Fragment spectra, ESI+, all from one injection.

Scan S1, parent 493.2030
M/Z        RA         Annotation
84.0454    5          C4H6NO+
96.0452    3
98.0609    6          C5H8NO+
126.0555   27         C6H8NO2+
138.0554   100        C7H8NO2+
139.0590   4
144.0660   22         C6H10NO3+
168.0661   35         C8H10NO3+
186.0767   30         C8H12NO4+
204.0873   43         C8H14NO5+
Call: The ion is C20H33N2O12+. Class: Organooxygen compounds. Observed at 2.9 min.

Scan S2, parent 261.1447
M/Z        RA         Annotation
72.0819    36
84.0454    55         C4H6NO+ (loss of C7H15NO4)
86.0974    100        C5H12N+ (loss of C6H9NO5)
130.0505   21         C5H8NO3+ (loss of C6H13NO2)
132.1025   82         C6H14NO2+ (loss of C5H7NO3)
142.0504   4          C6H8NO3+ (loss of C5H13NO2)
170.1181   4          C9H16NO2+ (loss of C2H5NO3)
184.0975   4
198.1132   18         C10H16NO3+ (loss of CH5NO2)
244.1186   16         C11H18NO5+ (loss of NH3)
261.1454   12         precursor
Call: C11H20N2O5, seen as [M+H]+. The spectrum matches gamma-Glutamylleucine, CC(C)CC(NC(=O)CCC(N)C(=O)O)C(=O)O (MSI level 2). Isomers are not excluded. Compound class: Carboxylic acids and derivatives. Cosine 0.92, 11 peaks. Observed at 3.1 min.

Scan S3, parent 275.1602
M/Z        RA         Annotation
69.0709    3
72.0818    5
84.0454    49         C4H6NO+ (loss of C8H17NO4)
86.0974    100        C5H12N+ (loss of C7H11NO5)
116.0714   7          C5H10NO2+ (loss of C7H13NO3)
132.1025   53         C6H14NO2+ (loss of C6H9NO3)
144.0661   28         C6H10NO3+ (loss of C6H13NO2)
198.1130   7          C10H16NO3+ (loss of C2H7NO2)
212.1287   6          C11H18NO3+ (loss of CH5NO2)
258.1346   12         C12H20NO5+ (loss of NH3)
275.1614   10         precursor
Call: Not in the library, but it fragments like gamma-Glutamylleucine (CC(C)CC(NC(=O)CCC(N)C(=O)O)C(=O)O) offset by +14.0157 = +CH2. So [M+H]+ of C12H22N2O5. Probably one more CH2 (methylated form or homolog); the site is not known. The scaffold is a hypothesis. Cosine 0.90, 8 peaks. Observed at 3.1 min.

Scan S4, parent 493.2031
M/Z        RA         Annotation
84.0454    5          C4H6NO+
98.0608    5          C5H8NO+
126.0555   28         C6H8NO2+
138.0554   100        C7H8NO2+
139.0586   3
144.0661   21         C6H10NO3+
168.0660   33         C8H10NO3+
186.0766   28         C8H12NO4+
204.0873   41         C8H14NO5+
Call: The ion is C20H33N2O12+. Class: Organooxygen compounds. Observed at 3.3 min.

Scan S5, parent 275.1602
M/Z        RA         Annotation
72.0818    45
84.0454    74         C4H6NO+ (loss of C8H17NO4)
86.0974    100        C5H12N+ (loss of C7H11NO5)
87.1006    3
116.0712   10         C5H10NO2+ (loss of C7H13NO3)
132.1024   94         C6H14NO2+ (loss of C6H9NO3)
133.1059   4
144.0659   37         C6H10NO3+ (loss of C6H13NO2)
198.1130   13         C10H16NO3+ (loss of C2H7NO2)
212.1286   6          C11H18NO3+ (loss of CH5NO2)
258.1342   17
275.1608   14         precursor
Call: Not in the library, but it fragments like gamma-Glutamylleucine (CC(C)CC(NC(=O)CCC(N)C(=O)O)C(=O)O) offset by +14.0157 = +CH2. Formula C12H22N2O5, [M+H]+. Likely change: one more CH2 (methylated form or homolog). The link is tentative. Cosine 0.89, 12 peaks. Observed at 3.4 min.

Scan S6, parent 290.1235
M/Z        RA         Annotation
84.0453    6          C4H6NO+
96.0453    6          C5H6NO+ (loss of C7H14O6)
98.0609    8          C5H8NO+ (loss of C7H12O6)
109.0292   3
126.0555   21         C6H8NO2+ (loss of C6H12O5)
138.0554   100        C7H8NO2+ (loss of C5H12O5)
139.0591   5
144.0660   24         C6H10NO3+ (loss of C6H10O4)
168.0660   16         C8H10NO3+ (loss of C4H10O4)
186.0767   9          C8H12NO4+ (loss of C4H8O3)
Call: The ion is C12H20NO7+. Class: Organooxygen compounds. Observed at 3.5 min.

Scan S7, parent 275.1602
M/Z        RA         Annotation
69.0709    4
84.0454    30         C4H6NO+ (loss of C8H17NO4)
86.0974    100        C5H12N+ (loss of C7H11NO5)
130.0504   11         C5H8NO3+ (loss of C7H15NO2)
146.1180   55         C7H16NO2+ (loss of C5H7NO3)
184.1338   6          C10H18NO2+ (loss of C2H5NO3)
198.1129   6          C10H16NO3+ (loss of C2H7NO2)
212.1287   5          C11H18NO3+ (loss of CH5NO2)
258.1342   9
275.1607   6          precursor
Call: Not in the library, but it fragments like gamma-Glutamylleucine (CC(C)CC(NC(=O)CCC(N)C(=O)O)C(=O)O) offset by +14.0157 = +CH2. Formula C12H22N2O5, [M+H]+. Probably one more CH2 (methylated form or homolog); the site is not known. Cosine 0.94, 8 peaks. Observed at 3.8 min.

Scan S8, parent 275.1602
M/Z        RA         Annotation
84.0454    31         C4H6NO+ (loss of C8H17NO4)
86.0974    100        C5H12N+ (loss of C7H11NO5)
130.0504   10         C5H8NO3+ (loss of C7H15NO2)
146.1180   63         C7H16NO2+ (loss of C5H7NO3)
184.1337   5          C10H18NO2+ (loss of C2H5NO3)
198.1131   5          C10H16NO3+ (loss of C2H7NO2)
212.1286   6          C11H18NO3+ (loss of CH5NO2)
258.1342   10
275.1609   6          precursor
Call: Level 3: related to the [M+H]+ ion of gamma-Glutamylleucine, CC(C)CC(NC(=O)CCC(N)C(=O)O)C(=O)O, with +CH2 (+14.0157 Da). Formula C12H22N2O5, [M+H]+. Likely change: one more CH2 (methylated form or homolog). Observed at 3.9 min.

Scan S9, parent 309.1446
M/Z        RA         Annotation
84.0454    31         C4H6NO+
116.0713   4
120.0815   100        C8H10N+ (loss of C7H11NO5)
121.0849   5
131.0497   5          C9H7O+ (loss of C6H14N2O4)
137.0462   4          C4H9O5+ (loss of C11H12N2)
144.0661   15         C6H10NO3+ (loss of C9H11NO2)
149.0603   3
166.0869   50         C9H12NO2+ (loss of C6H9NO3)
186.0918   7          C12H12NO+ (loss of C3H9NO4)
246.1129   5
292.1190   8          C15H18NO5+ (loss of NH3)
309.1459   5          precursor
Call: Ion C15H21N2O5+, likely [M+H]+ of C15H20N2O5; structure open. Class: Carboxylic acids and derivatives. Observed at 4.0 min.
Chance of each structure for C15H20N2O5 [M+H]+: COC(=O)C(N)CCC(=O)NC(Cc1ccccc1)C(=O)O (in silico) 0.16; none of these 0.84

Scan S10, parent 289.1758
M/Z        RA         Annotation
84.0454    38         C4H6NO+
86.0974    100        C5H12N+
87.1007    4
116.0713   4          C5H10NO2+ (loss of C8H15NO3)
144.0661   14         C6H10NO3+ (loss of C7H15NO2)
146.1181   68         C7H16NO2+ (loss of C6H9NO3)
147.1216   4
184.1339   3
212.1287   10         C11H18NO3+ (loss of C2H7NO2)
272.1500   11         C13H22NO5+ (loss of NH3)
289.1768   7          precursor
Call: Ion C13H25N2O5+, likely [M+H]+ of C13H24N2O5; structure open. Class: Carboxylic acids and derivatives. Observed at 4.2 min.
Chance of each structure for C13H24N2O5 [M+H]+: COC(=O)C(N)CCC(=O)NC(CC(C)C)C(=O)OC (in silico) 0.13; none of these 0.87

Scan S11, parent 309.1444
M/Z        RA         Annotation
84.0453    20         C4H6NO+
120.0814   100        C8H10N+ (loss of C7H11NO5)
121.0654   7          C8H9O+ (loss of C7H12N2O4)
121.0847   5
130.0504   6          C5H8NO3+ (loss of C10H13NO2)
131.0495   3
163.0758   5          C10H11O2+ (loss of C5H10N2O3)
180.1024   54         C10H14NO2+ (loss of C5H7NO3)
181.1058   4
186.0918   6          C12H12NO+ (loss of C3H9NO4)
232.0973   3
292.1188   6          C15H18NO5+ (loss of NH3)
Call: Ion C15H21N2O5+, likely [M+H]+ of C15H20N2O5; structure open. Class: Carboxylic acids and derivatives. Observed at 4.4 min.
Chance of each structure for C15H20N2O5 [M+H]+: COC(=O)C(Cc1ccccc1)NC(=O)CCC(N)C(=O)O (in silico) 0.23; none of these 0.77

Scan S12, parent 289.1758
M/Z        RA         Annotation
84.0453    34         C4H6NO+
86.0973    100        C5H12N+
114.0555   4
116.0713   4          C5H10NO2+ (loss of C8H15NO3)
144.0659   13         C6H10NO3+ (loss of C7H15NO2)
146.1179   59         C7H16NO2+ (loss of C6H9NO3)
184.1337   3
212.1288   9          C11H18NO3+ (loss of C2H7NO2)
272.1488   10
289.1800   5          precursor
Call: Ion C13H25N2O5+, likely [M+H]+ of C13H24N2O5; structure open. Class: Carboxylic acids and derivatives. Observed at 4.4 min.
Chance of each structure for C13H24N2O5 [M+H]+: COC(=O)C(N)CCC(=O)NC(CC(C)C)C(=O)OC (in silico) 0.13; none of these 0.87

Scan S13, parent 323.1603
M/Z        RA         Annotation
84.0453    23         C4H6NO+
120.0814   100        C8H10N+
121.0654   8          C8H9O+
121.0847   6
131.0496   4
144.0659   8          C6H10NO3+ (loss of C10H13NO2)
163.0757   6          C10H11O2+ (loss of C6H12N2O3)
180.1024   57         C10H14NO2+ (loss of C6H9NO3)
181.1060   4
186.0919   5          C12H12NO+ (loss of C4H11NO4)
246.1132   6          C14H16NO3+ (loss of C2H7NO2)
306.1341   9
323.1595   3          precursor
Call: The ion is C16H23N2O5+. Class: Carboxylic acids and derivatives. Observed at 4.7 min.

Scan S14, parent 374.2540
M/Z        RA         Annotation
72.0819    13         C4H10N+
130.0867   17         C6H12NO2+
156.1026   20         C8H14NO2+
166.1233   19         C10H16NO+
174.1132   13         C8H16NO3+
184.1339   63         C10H18NO2+ (loss of C9H18O4)
216.1602   100        C11H22NO3+ (loss of C8H14O3)
234.1494   15
258.1719   14         C13H24NO4+ (loss of C6H12O2)
266.1756   14
284.1868   34         C15H26NO4+ (loss of C4H10O2)
302.1973   22         C15H28NO5+ (loss of C4H8O)
356.2445   22         C19H34NO5+ (loss of H2O)
374.2557   73         precursor
Call: Ion C19H36NO6+, likely [M+H]+ of C19H35NO6; structure open. Observed at 4.8 min.

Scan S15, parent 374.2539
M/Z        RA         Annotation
88.0767    38         C4H10NO+
100.0767   10         C5H10NO+
130.0869   14         C6H12NO2+
156.1026   31         C8H14NO2+
174.1133   76         C8H16NO3+
184.1341   14         C10H18NO2+ (loss of C9H18O4)
216.1602   26         C11H22NO3+ (loss of C8H14O3)
234.1498   13
240.1603   9          C13H22NO3+ (loss of C6H14O3)
266.1763   14
284.1868   30         C15H26NO4+ (loss of C4H10O2)
302.1973   39         C15H28NO5+ (loss of C4H8O)
356.2449   18         C19H34NO5+ (loss of H2O)
374.2552   100        precursor
Call: Ion C19H36NO6+, likely [M+H]+ of C19H35NO6; structure open. Observed at 5.0 min.

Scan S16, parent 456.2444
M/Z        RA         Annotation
83.0865    4
86.0974    4
97.1021    17         C7H13+
107.0862   7          C8H11+
125.0968   38
135.0810   7          C9H11O+
153.0917   9          C9H13O2+
157.1232   4
189.1128   20         C9H17O4+
203.1284   38         C10H19O4+
227.1286   16         C12H19O4+
245.1391   6          C12H21O5+
259.1549   100        C13H23O5+ (loss of C6H15NO6)
260.1582   8
Call: Ion C19H38NO11+, likely [M+NH4]+ of C19H34O11; structure open. Class: Glycerolipids. Observed at 5.3 min.

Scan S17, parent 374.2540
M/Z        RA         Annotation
60.0455    32         C2H6NO+
72.0818    24         C4H10N+
81.0345    17         C5H5O+
86.0974    24         C5H12N+
97.0656    22         C6H9O+
156.1022   31         C8H14NO2+
172.1337   35         C9H18NO2+
174.1130   91         C8H16NO3+
193.1228   18         C12H17O2+ (loss of C7H19NO4)
225.1490   20
284.1866   47         C15H26NO4+ (loss of C4H10O2)
302.1972   30         C15H28NO5+ (loss of C4H8O)
356.2460   23         C19H34NO5+ (loss of H2O)
374.2557   100        precursor
Call: Ion C19H36NO6+, likely [M+H]+ of C19H35NO6; structure open. Observed at 5.4 min.

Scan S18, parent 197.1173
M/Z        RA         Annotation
91.0551    7          C7H7+ (loss of C4H10O3)
93.0708    11         C7H9+ (loss of C4H8O3)
105.0706   6          C8H9+ (loss of C3H8O3)
107.0863   46         C8H11+ (loss of C3H6O3)
121.0654   4          C8H9O+ (loss of C3H8O2)
131.9748   4
133.1017   41
135.1173   54
137.0968   5
151.1122   5          C10H15O+ (loss of CH2O2)
161.0965   30         C11H13O+ (loss of 2 H2O)
179.1072   100        C11H15O2+ (loss of H2O)
180.1111   6
197.1178   69         precursor
Call: [M+H]+, C11H16O3, CC1(C)CC(O)CC2(C)OC(=O)C=C12, Loliolide [level 2]. (Organoheterocyclic compounds > Benzofurans). Observed at 5.5 min.

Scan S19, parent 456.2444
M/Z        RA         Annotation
86.0974    8
97.1020    17         C7H13+
104.1077   15
107.0864   10         C8H11+
125.0967   40
135.0807   8          C9H11O+
153.0916   9          C9H13O2+
184.0740   15         C9H12O4+•
189.1127   20         C9H17O4+
203.1284   52         C10H19O4+
227.1284   21         C12H19O4+
245.1392   10         C12H21O5+
259.1548   100        C13H23O5+ (loss of C6H15NO6)
260.1583   9
Call: Ion C19H38NO11+, likely [M+NH4]+ of C19H34O11; structure open. Class: Glycerolipids. Observed at 5.7 min.

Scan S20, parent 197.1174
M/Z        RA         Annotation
91.0552    6          C7H7+ (loss of C4H10O3)
93.0707    10         C7H9+ (loss of C4H8O3)
95.0500    8          C6H7O+ (loss of C5H10O2)
107.0863   32         C8H11+ (loss of C3H6O3)
109.1020   7          C8H13+ (loss of C3H4O3)
123.1176   7
133.1017   29
135.1173   44
137.0965   12
151.1123   9          C10H15O+ (loss of CH2O2)
161.0967   26         C11H13O+ (loss of 2 H2O)
179.1072   100        C11H15O2+ (loss of H2O)
180.1109   7
197.1179   67         precursor
Call: C11H16O3, seen as [M+H]+. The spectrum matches Loliolide, CC1(C)CC(O)CC2(C)OC(=O)C=C12 (MSI level 2). No standard was run, so an isomer is possible. Class: Organoheterocyclic compounds / Benzofurans. Observed at 6.1 min.

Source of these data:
Listed for the study as a whole: Synechococcus, environmental samples
Instrument: Q Exactive
Method: Pos mode, MS2
Material: algal extract
Project: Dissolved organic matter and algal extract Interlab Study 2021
